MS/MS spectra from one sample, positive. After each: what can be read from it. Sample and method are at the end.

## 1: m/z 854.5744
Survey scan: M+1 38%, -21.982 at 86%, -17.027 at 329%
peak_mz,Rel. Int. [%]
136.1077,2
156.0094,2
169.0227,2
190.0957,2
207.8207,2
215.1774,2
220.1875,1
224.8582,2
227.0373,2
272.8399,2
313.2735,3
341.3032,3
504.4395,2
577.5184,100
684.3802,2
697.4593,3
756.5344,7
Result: Fragments are those of a phosphatidylinositol. Mass fits PI 34:1, C43H81O13P, as [M+NH4]+. RT = 477 s Collision energy 22.5.
Peak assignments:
756.5344 C38H79NO11P+ loss of C5H6O2
577.5184 C37H69O4+

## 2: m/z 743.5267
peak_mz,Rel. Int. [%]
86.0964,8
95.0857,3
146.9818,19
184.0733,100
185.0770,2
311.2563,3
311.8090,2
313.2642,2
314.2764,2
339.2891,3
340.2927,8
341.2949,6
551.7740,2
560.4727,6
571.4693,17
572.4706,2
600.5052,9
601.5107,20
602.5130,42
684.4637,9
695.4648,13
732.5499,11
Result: Unassigned. RT = 477 s Collision energy 22.5.

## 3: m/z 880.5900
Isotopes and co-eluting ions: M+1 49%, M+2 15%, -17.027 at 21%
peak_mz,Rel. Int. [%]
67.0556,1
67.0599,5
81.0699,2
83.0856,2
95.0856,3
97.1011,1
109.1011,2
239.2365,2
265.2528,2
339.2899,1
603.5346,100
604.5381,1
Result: phosphatidylinositol; PI 36:2; C45H83O13P; [M+NH4]+. RT = 479 s Collision energy 22.5.
Peak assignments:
603.5346 C39H71O4+

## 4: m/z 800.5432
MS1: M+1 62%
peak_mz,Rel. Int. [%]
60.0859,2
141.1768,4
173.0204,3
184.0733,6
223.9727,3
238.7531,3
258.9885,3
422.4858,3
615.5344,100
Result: Level 3: PS 37:3 | C43H78NO10P | [M+H]+. RT = 479 s Collision energy 22.5.
Peak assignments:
615.5344 C40H71O4+

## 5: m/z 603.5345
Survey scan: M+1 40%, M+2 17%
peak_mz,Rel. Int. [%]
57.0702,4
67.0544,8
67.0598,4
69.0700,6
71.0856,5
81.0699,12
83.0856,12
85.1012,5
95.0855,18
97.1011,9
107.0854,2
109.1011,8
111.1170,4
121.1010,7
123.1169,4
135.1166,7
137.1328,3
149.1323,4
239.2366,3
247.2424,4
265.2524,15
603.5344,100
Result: Ion formula C39H71O4+; adduct and structure open. Class: Glycerolipids. Estimated probability 1.00. RT = 474 s Collision energy 22.5.
Peak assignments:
603.5344 C39H71O4+ precursor
265.2524 C18H33O+
247.2424 C18H31+
239.2366 C16H31O+
149.1323 C11H17+
137.1328 C10H17+
135.1166 C10H15+
123.1169 C9H15+
121.1010 C9H13+
111.1170 C8H15+
109.1011 C8H13+
107.0854 C8H11+
97.1011 C7H13+
95.0855 C7H11+
85.1012 C6H13+
83.0856 C6H11+
81.0699 C6H9+
71.0856 C5H11+
69.0700 C5H9+
67.0544 C5H7+
57.0702 C4H9+

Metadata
Source: Homo sapiens
Acquired on: Thermo Q Exactive Orbitrap
Time: 24 h
Treatment: desaturase inhibitor
Method: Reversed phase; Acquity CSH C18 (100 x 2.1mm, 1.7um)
Strain: HepG2
Material: HepG2 cells
Sample metadata: variable: SDC_i
Title: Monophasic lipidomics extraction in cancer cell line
